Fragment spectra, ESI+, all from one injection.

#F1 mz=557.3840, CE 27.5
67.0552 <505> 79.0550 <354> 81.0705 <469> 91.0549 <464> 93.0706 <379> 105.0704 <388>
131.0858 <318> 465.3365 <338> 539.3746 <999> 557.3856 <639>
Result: Ion formula C34H53O6+; adduct and structure open. Estimated probability 1.00.
Peak formulas, by exact mass: 67.0552 C5H7+; 79.0550 C6H7+; 81.0705 C6H9+; 91.0549 C7H7+; 93.0706 C7H9+; 105.0704 C8H9+; 131.0858 C10H11+; 465.3365 C31H45O3+ (loss of C3H8O3); 539.3746 C34H51O5+ (loss of H2O); 557.3856 precursor

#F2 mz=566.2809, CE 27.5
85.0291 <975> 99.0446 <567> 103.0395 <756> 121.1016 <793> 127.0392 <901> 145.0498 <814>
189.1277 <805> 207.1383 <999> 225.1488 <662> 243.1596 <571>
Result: Ion formula C25H44NO13+; adduct and structure open. Estimated probability 1.00.
Peak formulas, by exact mass: 85.0291 C4H5O2+; 99.0446 C5H7O2+; 103.0395 C4H7O3+; 121.1016 C9H13+; 127.0392 C6H7O3+; 145.0498 C6H9O4+; 189.1277 C13H17O+; 207.1383 C13H19O2+; 225.1488 C13H21O3+; 243.1596 C13H23O4+

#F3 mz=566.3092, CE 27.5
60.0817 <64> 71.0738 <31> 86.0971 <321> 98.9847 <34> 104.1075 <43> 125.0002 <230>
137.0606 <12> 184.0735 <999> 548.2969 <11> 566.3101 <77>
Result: Unknown.

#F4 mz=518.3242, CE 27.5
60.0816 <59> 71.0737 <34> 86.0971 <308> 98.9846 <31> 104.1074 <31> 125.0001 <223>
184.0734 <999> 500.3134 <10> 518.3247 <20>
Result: lysophosphatidylcholine; LPC 18:3; C26H48NO7P; [M+H]+. Double-bond position and branching are not determined.
Peak formulas, by exact mass: 60.0816 C3H10N+; 86.0971 C5H12N+; 125.0001 C2H6O4P+; 184.0734 C5H15NO4P+; 518.3247 precursor

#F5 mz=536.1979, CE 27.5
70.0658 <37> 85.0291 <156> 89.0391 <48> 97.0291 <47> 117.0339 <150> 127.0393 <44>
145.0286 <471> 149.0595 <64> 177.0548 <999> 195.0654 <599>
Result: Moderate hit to Arillatose B, COc1cc(C=CC(=O)OCC2OC(OC3(CO)OC(CO)C(O)C3O)C(O)C(O)C2O)ccc1O; C22H30O14 as [M+NH4]+. The formula is firmer than the structure. Class: Phenylpropanoids and polyketides / Cinnamic acids and derivatives.
Peak formulas, by exact mass: 85.0291 C4H5O2+; 89.0391 C7H5+; 97.0291 C5H5O2+; 117.0339 C8H5O+; 127.0393 C6H7O3+; 145.0286 C9H5O2+; 149.0595 C9H9O2+; 177.0548 C10H9O3+

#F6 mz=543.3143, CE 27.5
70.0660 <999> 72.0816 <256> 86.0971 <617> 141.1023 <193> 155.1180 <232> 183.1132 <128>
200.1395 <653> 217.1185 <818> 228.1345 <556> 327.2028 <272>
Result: Likely formula C24H42N6O8 ([M+H]+, ion C24H43N6O8+). Class: Carboxylic acids and derivatives. Estimated probability 0.96.
Peak formulas, by exact mass: 70.0660 C4H8N+; 72.0816 C4H10N+; 86.0971 C5H12N+; 141.1023 C7H13N2O+; 155.1180 C8H15N2O+; 183.1132 C9H15N2O2+; 200.1395 C9H18N3O2+; 217.1185 C9H17N2O4+; 228.1345 C10H18N3O3+
Structure candidates for C24H42N6O8 [M+H]+, most likely first: CC(C)C(N)C(=O)NC(CCC(N)=O)C(=O)NC(C(=O)N1CCCC1C(=O)NC(C(=O)O)C(C)O)C(C)C (in silico) (0.10); something else (0.90)

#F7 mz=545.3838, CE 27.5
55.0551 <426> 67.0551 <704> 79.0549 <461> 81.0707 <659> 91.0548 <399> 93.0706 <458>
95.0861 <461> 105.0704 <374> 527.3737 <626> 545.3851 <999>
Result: Ion formula C33H53O6+; adduct and structure open. Estimated probability 0.94.
Peak formulas, by exact mass: 55.0551 C4H7+; 67.0551 C5H7+; 79.0549 C6H7+; 81.0707 C6H9+; 91.0548 C7H7+; 93.0706 C7H9+; 95.0861 C7H11+; 105.0704 C8H9+; 527.3737 C33H51O5+ (loss of H2O); 545.3851 precursor

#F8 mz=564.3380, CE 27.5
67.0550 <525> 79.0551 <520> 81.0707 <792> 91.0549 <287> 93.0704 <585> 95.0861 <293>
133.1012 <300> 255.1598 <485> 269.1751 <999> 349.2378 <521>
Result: Ion formula C27H50NO11+; adduct and structure open. Estimated probability 0.95.
Peak formulas, by exact mass: 67.0550 C5H7+; 79.0551 C6H7+; 81.0707 C6H9+; 91.0549 C7H7+; 93.0704 C7H9+; 95.0861 C7H11+; 133.1012 C10H13+; 255.1598 C14H23O4+; 269.1751 C15H25O4+

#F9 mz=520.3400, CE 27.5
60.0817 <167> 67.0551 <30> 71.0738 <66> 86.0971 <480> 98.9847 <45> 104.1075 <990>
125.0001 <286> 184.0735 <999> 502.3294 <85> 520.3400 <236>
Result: Fragments are those of a lysophosphatidylcholine. Mass fits LPC 18:2, C26H50NO7P, as [M+H]+. The chain is known only by its carbons and double bonds.
Peak formulas, by exact mass: 60.0817 C3H10N+; 86.0971 C5H12N+; 98.9847 H4O4P+; 104.1075 C5H14NO+; 125.0001 C2H6O4P+; 184.0735 C5H15NO4P+; 502.3294 C26H49NO6P+ (loss of H2O); 520.3400 precursor

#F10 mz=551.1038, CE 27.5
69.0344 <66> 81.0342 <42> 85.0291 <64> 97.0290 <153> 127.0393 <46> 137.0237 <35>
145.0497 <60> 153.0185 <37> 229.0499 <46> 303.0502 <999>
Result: Level 2: Quercetin 3-O-malonylglucoside | C24H22O15 | [M+H]+ | O=C(O)CC(=O)OCC1OC(Oc2c(-c3ccc(O)c(O)c3)oc3cc(O)cc(O)c3c2=O)C(O)C(O)C1O A positional isomer or stereoisomer could give the same spectrum. Belongs to Phenylpropanoids and polyketides > Flavonoids.
Peak formulas, by exact mass: 69.0344 C4H5O+; 81.0342 C5H5O+; 85.0291 C4H5O2+; 97.0290 C5H5O2+; 127.0393 C6H7O3+; 137.0237 C7H5O3+; 145.0497 C6H9O4+; 153.0185 C7H5O4+; 229.0499 C13H9O4+; 303.0502 C15H11O7+

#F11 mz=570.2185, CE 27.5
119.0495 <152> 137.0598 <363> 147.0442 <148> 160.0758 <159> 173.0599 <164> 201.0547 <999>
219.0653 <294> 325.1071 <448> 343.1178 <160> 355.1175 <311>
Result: Likely formula C26H32O13 ([M+NH4]+, ion C26H36NO13+). Estimated probability 0.96.
Peak formulas, by exact mass: 119.0495 C8H7O+; 137.0598 C8H9O2+; 147.0442 C9H7O2+; 160.0758 C10H10NO+; 173.0599 C11H9O2+; 201.0547 C12H9O3+; 219.0653 C12H11O4+; 343.1178 C19H19O6+
Structure candidates for C26H32O13 [M+NH4]+, most likely first: COc1cc(C=CC(=O)O)ccc1OC(CO)C(O)c1ccc(OC2OC(CO)C(O)C(O)C2O)c(OC)c1 (0.08); COc1cc(C(OC2OC(CO)C(O)C(O)C2O)C(CO)Oc2ccc(C=CC(=O)O)cc2OC)ccc1O (in silico) (0.05); something else (0.87)

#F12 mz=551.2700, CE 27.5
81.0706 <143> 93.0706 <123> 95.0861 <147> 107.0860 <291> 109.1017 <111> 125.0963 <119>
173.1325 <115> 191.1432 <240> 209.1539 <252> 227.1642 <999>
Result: Ion formula C25H43O13+; adduct and structure open. Estimated probability 0.99.
Peak formulas, by exact mass: 81.0706 C6H9+; 93.0706 C7H9+; 95.0861 C7H11+; 107.0860 C8H11+; 109.1017 C8H13+; 125.0963 C8H13O+; 173.1325 C13H17+; 191.1432 C13H19O+; 209.1539 C13H21O2+; 227.1642 C13H23O3+

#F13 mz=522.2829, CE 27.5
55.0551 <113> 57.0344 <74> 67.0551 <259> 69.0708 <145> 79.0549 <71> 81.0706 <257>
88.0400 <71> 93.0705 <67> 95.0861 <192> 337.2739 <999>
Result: Ion formula C24H45NO9P+; adduct and structure open. Class: Glycerophospholipids. Estimated probability 0.99.
Peak formulas, by exact mass: 55.0551 C4H7+; 57.0344 C3H5O+; 67.0551 C5H7+; 69.0708 C5H9+; 79.0549 C6H7+; 81.0706 C6H9+; 88.0400 C3H6NO2+; 93.0705 C7H9+; 95.0861 C7H11+; 337.2739 C21H37O3+

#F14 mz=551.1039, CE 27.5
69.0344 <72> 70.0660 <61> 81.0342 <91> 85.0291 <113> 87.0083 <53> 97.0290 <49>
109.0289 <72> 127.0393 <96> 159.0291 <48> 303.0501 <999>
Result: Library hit: Quercetin 3-O-malonylglucoside; C24H22O15; [M+H]+; O=C(O)CC(=O)OCC1OC(Oc2c(-c3ccc(O)c(O)c3)oc3cc(O)cc(O)c3c2=O)C(O)C(O)C1O. A positional isomer or stereoisomer could give the same spectrum. Belongs to Phenylpropanoids and polyketides / Flavonoids.
Peak formulas, by exact mass: 69.0344 C4H5O+; 81.0342 C5H5O+; 85.0291 C4H5O2+; 87.0083 C3H3O3+; 97.0290 C5H5O2+; 109.0289 C6H5O2+; 127.0393 C6H7O3+; 159.0291 C6H7O5+; 303.0501 C15H11O7+

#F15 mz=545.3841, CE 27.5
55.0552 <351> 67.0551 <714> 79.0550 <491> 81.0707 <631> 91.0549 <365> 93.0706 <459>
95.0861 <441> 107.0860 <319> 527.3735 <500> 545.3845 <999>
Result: Ion formula C33H53O6+; adduct and structure open. Estimated probability 0.94.
Peak formulas, by exact mass: 55.0552 C4H7+; 67.0551 C5H7+; 79.0550 C6H7+; 81.0707 C6H9+; 91.0549 C7H7+; 93.0706 C7H9+; 95.0861 C7H11+; 107.0860 C8H11+; 527.3735 C33H51O5+ (loss of H2O); 545.3845 precursor

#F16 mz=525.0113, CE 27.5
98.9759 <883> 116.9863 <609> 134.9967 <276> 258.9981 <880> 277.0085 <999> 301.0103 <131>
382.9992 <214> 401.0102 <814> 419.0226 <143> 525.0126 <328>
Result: Level 4: C17H7ClF2N8O8 | [M+H]+.
Peak formulas, by exact mass: 116.9863 C3FNO3+•; 382.9992 C14H6ClF2N4O5+; 401.0102 C14H8ClF2N4O6+; 419.0226 C15H6ClF2N8O3+; 525.0126 precursor

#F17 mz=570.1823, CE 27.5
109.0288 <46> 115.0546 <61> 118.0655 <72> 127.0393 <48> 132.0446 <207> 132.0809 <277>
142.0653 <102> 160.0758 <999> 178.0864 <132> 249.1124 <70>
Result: Ion formula probably C25H32NO14+. Estimated probability 0.51.
Peak formulas, by exact mass: 109.0288 C6H5O2+; 115.0546 C9H7+; 118.0655 C8H8N+; 127.0393 C6H7O3+; 132.0446 C8H6NO+; 132.0809 C9H10N+; 142.0653 C10H8N+; 160.0758 C10H10NO+; 178.0864 C10H12NO2+; 249.1124 C14H17O4+

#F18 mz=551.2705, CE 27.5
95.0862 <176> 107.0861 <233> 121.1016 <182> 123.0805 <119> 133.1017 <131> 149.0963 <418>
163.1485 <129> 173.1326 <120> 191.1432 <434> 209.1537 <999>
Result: Ion formula C25H43O13+; adduct and structure open. Estimated probability 0.99.
Peak formulas, by exact mass: 95.0862 C7H11+; 107.0861 C8H11+; 121.1016 C9H13+; 123.0805 C8H11O+; 133.1017 C10H13+; 149.0963 C10H13O+; 163.1485 C12H19+; 173.1326 C13H17+; 191.1432 C13H19O+; 209.1537 C13H21O2+

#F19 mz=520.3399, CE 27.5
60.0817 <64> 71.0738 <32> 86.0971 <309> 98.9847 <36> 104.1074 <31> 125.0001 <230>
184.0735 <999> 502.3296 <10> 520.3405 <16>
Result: [M+H]+ of LPC 18:2, C26H50NO7P (rule-based lipid annotation). Double-bond position and branching are not determined.
Peak formulas, by exact mass: 60.0817 C3H10N+; 86.0971 C5H12N+; 125.0001 C2H6O4P+; 184.0735 C5H15NO4P+; 520.3405 precursor

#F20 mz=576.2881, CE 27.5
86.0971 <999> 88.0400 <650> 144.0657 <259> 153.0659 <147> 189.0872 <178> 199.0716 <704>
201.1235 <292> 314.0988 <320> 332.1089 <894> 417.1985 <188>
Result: Likely formula C24H41N5O11 ([M+H]+, ion C24H42N5O11+). Estimated probability 0.98.
Peak formulas, by exact mass: 86.0971 C5H12N+; 88.0400 C3H6NO2+; 144.0657 C6H10NO3+; 153.0659 C7H9N2O2+; 189.0872 C7H13N2O4+; 199.0716 C8H11N2O4+; 201.1235 C9H17N2O3+; 314.0988 C12H16N3O7+; 332.1089 C12H18N3O8+; 417.1985 C17H29N4O8+

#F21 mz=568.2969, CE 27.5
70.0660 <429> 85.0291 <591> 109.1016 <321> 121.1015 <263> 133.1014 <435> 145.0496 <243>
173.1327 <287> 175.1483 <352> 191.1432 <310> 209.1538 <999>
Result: Ion formula C25H46NO13+; adduct and structure open. Estimated probability 1.00.
Peak formulas, by exact mass: 85.0291 C4H5O2+; 109.1016 C8H13+; 121.1015 C9H13+; 133.1014 C10H13+; 145.0496 C6H9O4+; 173.1327 C13H17+; 175.1483 C13H19+; 191.1432 C13H19O+; 209.1538 C13H21O2+

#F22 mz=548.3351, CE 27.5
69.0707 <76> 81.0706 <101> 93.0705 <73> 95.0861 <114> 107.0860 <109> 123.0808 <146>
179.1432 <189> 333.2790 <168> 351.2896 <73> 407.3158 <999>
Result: Ion formula C27H51NO8P+; adduct and structure open. Class: Glycerophospholipids. Estimated probability 1.00.
Peak formulas, by exact mass: 69.0707 C5H9+; 81.0706 C6H9+; 93.0705 C7H9+; 95.0861 C7H11+; 107.0860 C8H11+; 123.0808 C8H11O+; 179.1432 C12H19O+; 333.2790 C22H37O2+; 351.2896 C22H39O3+; 407.3158 C25H43O4+

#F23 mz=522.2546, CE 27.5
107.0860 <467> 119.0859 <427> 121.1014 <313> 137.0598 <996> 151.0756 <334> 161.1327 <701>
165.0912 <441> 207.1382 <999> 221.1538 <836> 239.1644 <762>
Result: Ion formula C23H40NO12+; adduct and structure open. Estimated probability 0.97.
Peak formulas, by exact mass: 107.0860 C8H11+; 119.0859 C9H11+; 121.1014 C9H13+; 137.0598 C8H9O2+; 151.0756 C9H11O2+; 161.1327 C12H17+; 165.0912 C10H13O2+; 207.1382 C13H19O2+; 221.1538 C14H21O2+; 239.1644 C14H23O3+

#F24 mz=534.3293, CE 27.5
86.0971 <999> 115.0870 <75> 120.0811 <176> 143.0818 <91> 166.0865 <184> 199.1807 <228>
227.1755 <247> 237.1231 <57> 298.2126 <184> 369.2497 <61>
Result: Likely formula C27H43N5O6 ([M+H]+, ion C27H44N5O6+). Class: Polypeptides. Estimated probability 0.97.
Peak formulas, by exact mass: 86.0971 C5H12N+; 115.0870 C5H11N2O+; 120.0811 C8H10N+; 143.0818 C6H11N2O2+; 166.0865 C9H12NO2+; 199.1807 C11H23N2O+; 227.1755 C12H23N2O2+; 237.1231 C12H17N2O3+; 298.2126 C15H28N3O3+; 369.2497 C18H33N4O4+
Structure candidates for C27H43N5O6 [M+H]+, most likely first: CC(C)CC(N)C(=O)NC(CC(C)C)C(=O)NC(C)C(=O)NC(C)C(=O)NC(Cc1ccccc1)C(=O)O (in silico) (0.08); CCC(C)C(N)C(=O)NC(CC(C)C)C(=O)NC(C)C(=O)NC(C)C(=O)NC(Cc1ccccc1)C(=O)O (in silico) (0.03); something else (0.89)

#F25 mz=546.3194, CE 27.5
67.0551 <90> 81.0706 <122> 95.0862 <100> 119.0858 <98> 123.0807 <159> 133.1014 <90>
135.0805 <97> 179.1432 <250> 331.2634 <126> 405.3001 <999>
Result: Ion formula C27H49NO8P+; adduct and structure open. Class: Glycerophospholipids. Estimated probability 0.96.
Peak formulas, by exact mass: 67.0551 C5H7+; 81.0706 C6H9+; 95.0862 C7H11+; 119.0858 C9H11+; 123.0807 C8H11O+; 133.1014 C10H13+; 135.0805 C9H11O+; 179.1432 C12H19O+; 331.2634 C22H35O2+; 405.3001 C25H41O4+

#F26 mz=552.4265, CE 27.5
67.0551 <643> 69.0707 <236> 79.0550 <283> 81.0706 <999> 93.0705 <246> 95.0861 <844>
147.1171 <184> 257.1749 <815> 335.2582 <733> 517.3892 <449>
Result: Likely formula C32H54O6 ([M+NH4]+, ion C32H58NO6+). Class: Glycerolipids. Estimated probability 0.99.
Peak formulas, by exact mass: 67.0551 C5H7+; 69.0707 C5H9+; 79.0550 C6H7+; 81.0706 C6H9+; 93.0705 C7H9+; 95.0861 C7H11+; 147.1171 C11H15+; 257.1749 C14H25O4+; 335.2582 C21H35O3+; 517.3892 C32H53O5+ (loss of H2O + NH3)

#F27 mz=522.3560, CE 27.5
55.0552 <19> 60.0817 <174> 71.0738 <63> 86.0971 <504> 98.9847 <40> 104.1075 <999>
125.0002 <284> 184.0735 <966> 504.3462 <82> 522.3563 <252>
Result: Level 3: LPC 18:1 | C26H52NO7P | [M+H]+. The chain is known only by its carbons and double bonds.
Peak formulas, by exact mass: 60.0817 C3H10N+; 86.0971 C5H12N+; 98.9847 H4O4P+; 104.1075 C5H14NO+; 125.0002 C2H6O4P+; 184.0735 C5H15NO4P+; 504.3462 C26H51NO6P+ (loss of H2O); 522.3563 precursor

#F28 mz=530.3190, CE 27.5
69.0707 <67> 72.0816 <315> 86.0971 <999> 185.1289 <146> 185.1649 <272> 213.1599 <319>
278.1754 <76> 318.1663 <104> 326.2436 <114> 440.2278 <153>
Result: Likely formula C24H43N5O8 ([M+H]+, ion C24H44N5O8+). Class: Carboxylic acids and derivatives. Estimated probability 0.96.
Peak formulas, by exact mass: 69.0707 C5H9+; 72.0816 C4H10N+; 86.0971 C5H12N+; 185.1289 C9H17N2O2+; 185.1649 C10H21N2O+; 213.1599 C11H21N2O2+; 278.1754 C16H24NO3+; 318.1663 C13H24N3O6+; 326.2436 C17H32N3O3+; 440.2278 C22H34NO8+ (loss of C2H10N4)

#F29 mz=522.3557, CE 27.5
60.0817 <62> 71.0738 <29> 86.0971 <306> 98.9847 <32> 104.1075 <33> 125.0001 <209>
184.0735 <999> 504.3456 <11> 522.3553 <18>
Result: [M+H]+ of LPC 18:1, C26H52NO7P (rule-based lipid annotation).
Peak formulas, by exact mass: 60.0817 C3H10N+; 86.0971 C5H12N+; 125.0001 C2H6O4P+; 184.0735 C5H15NO4P+; 522.3553 precursor

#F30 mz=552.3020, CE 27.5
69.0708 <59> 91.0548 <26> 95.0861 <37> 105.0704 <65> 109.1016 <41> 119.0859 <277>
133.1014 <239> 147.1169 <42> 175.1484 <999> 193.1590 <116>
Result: Likely formula C25H42O12 ([M+NH4]+, ion C25H46NO12+). Estimated probability 0.99.
Peak formulas, by exact mass: 69.0708 C5H9+; 105.0704 C8H9+; 109.1016 C8H13+; 119.0859 C9H11+; 133.1014 C10H13+; 147.1169 C11H15+; 175.1484 C13H19+; 193.1590 C13H21O+
Structure candidates for C25H42O12 [M+NH4]+, most likely first: CC1=C(C=CC(C)OC2OC(CO)C(O)C(O)C2O)C(C)(C)CC(OC2OC(CO)C(O)C(O)C2O)C1 (0.23); 3-hydroxy-beta-ionol 3-[glucosyl-(1->6)-glucoside], CC1=C(C=CC(C)O)C(C)(C)CC(OC2OC(COC3OC(CO)C(O)C(O)C3O)C(O)C(O)C2O)C1 (0.06); something else (0.71)

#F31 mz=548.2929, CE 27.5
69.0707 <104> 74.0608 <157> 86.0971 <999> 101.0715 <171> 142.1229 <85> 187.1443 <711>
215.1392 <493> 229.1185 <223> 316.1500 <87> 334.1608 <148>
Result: Likely formula C23H41N5O10 ([M+H]+, ion C23H42N5O10+). Estimated probability 0.95.
Peak formulas, by exact mass: 69.0707 C5H9+; 74.0608 C3H8NO+; 86.0971 C5H12N+; 101.0715 C4H9N2O+; 142.1229 C8H16NO+; 187.1443 C9H19N2O2+; 215.1392 C10H19N2O3+; 229.1185 C10H17N2O4+; 316.1500 C13H22N3O6+; 334.1608 C13H24N3O7+

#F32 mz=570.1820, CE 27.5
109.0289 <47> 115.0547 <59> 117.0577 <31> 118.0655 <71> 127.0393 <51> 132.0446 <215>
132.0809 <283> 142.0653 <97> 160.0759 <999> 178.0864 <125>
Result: Ion formula probably C25H32NO14+. Estimated probability 0.51.
Peak formulas, by exact mass: 109.0289 C6H5O2+; 115.0547 C9H7+; 118.0655 C8H8N+; 127.0393 C6H7O3+; 132.0446 C8H6NO+; 132.0809 C9H10N+; 142.0653 C10H8N+; 160.0759 C10H10NO+; 178.0864 C10H12NO2+

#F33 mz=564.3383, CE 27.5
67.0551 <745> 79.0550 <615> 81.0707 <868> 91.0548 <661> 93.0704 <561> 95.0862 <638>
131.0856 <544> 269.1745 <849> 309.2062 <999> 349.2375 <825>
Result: Ion formula C27H50NO11+; adduct and structure open. Estimated probability 0.95.
Peak formulas, by exact mass: 67.0551 C5H7+; 79.0550 C6H7+; 81.0707 C6H9+; 91.0548 C7H7+; 93.0704 C7H9+; 95.0862 C7H11+; 131.0856 C10H11+; 269.1745 C15H25O4+; 309.2062 C18H29O4+

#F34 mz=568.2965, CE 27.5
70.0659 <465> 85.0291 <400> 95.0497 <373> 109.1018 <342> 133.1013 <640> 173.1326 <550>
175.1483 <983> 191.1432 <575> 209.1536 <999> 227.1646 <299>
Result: Ion formula C25H46NO13+; adduct and structure open. Estimated probability 1.00.
Peak formulas, by exact mass: 85.0291 C4H5O2+; 95.0497 C6H7O+; 109.1018 C8H13+; 133.1013 C10H13+; 173.1326 C13H17+; 175.1483 C13H19+; 191.1432 C13H19O+; 209.1536 C13H21O2+; 227.1646 C13H23O3+

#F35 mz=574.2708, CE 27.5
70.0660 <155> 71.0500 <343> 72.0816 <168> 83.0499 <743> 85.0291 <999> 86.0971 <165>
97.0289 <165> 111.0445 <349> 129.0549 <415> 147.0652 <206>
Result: Likely formula C23H40O15 ([M+NH4]+, ion C23H44NO15+). Estimated probability 0.99.
Peak formulas, by exact mass: 71.0500 C4H7O+; 83.0499 C5H7O+; 85.0291 C4H5O2+; 97.0289 C5H5O2+; 111.0445 C6H7O2+; 129.0549 C6H9O3+; 147.0652 C6H11O4+

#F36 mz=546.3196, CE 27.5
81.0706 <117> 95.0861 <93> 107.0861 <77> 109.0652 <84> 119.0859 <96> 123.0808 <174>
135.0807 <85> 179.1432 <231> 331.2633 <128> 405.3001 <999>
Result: Ion formula C27H49NO8P+; adduct and structure open. Class: Glycerophospholipids. Estimated probability 0.96.
Peak formulas, by exact mass: 81.0706 C6H9+; 95.0861 C7H11+; 107.0861 C8H11+; 109.0652 C7H9O+; 119.0859 C9H11+; 123.0808 C8H11O+; 135.0807 C9H11O+; 179.1432 C12H19O+; 331.2633 C22H35O2+; 405.3001 C25H41O4+

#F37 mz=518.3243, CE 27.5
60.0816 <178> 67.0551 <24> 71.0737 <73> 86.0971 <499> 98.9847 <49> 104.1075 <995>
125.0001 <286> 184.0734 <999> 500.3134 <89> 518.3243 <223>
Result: LPC 18:3, C26H48NO7P, [M+H]+; lysophosphatidylcholine by its class-specific fragments.
Peak formulas, by exact mass: 60.0816 C3H10N+; 86.0971 C5H12N+; 98.9847 H4O4P+; 104.1075 C5H14NO+; 125.0001 C2H6O4P+; 184.0734 C5H15NO4P+; 500.3134 C26H47NO6P+ (loss of H2O); 518.3243 precursor

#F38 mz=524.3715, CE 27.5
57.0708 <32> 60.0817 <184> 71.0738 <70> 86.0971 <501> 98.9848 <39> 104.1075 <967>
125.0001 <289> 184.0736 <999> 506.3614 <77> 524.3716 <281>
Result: LPC 18:0, C26H54NO7P, [M+H]+; lysophosphatidylcholine by its class-specific fragments.
Peak formulas, by exact mass: 60.0817 C3H10N+; 86.0971 C5H12N+; 104.1075 C5H14NO+; 125.0001 C2H6O4P+; 184.0736 C5H15NO4P+; 506.3614 C26H53NO6P+ (loss of H2O); 524.3716 precursor

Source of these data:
Species named by the depositors: Allium macrostemon
Mass spectrometer: Q Exactive
Dataset: Reference metabolome of Allium macrostemon, several tissues, redundant spectra removed
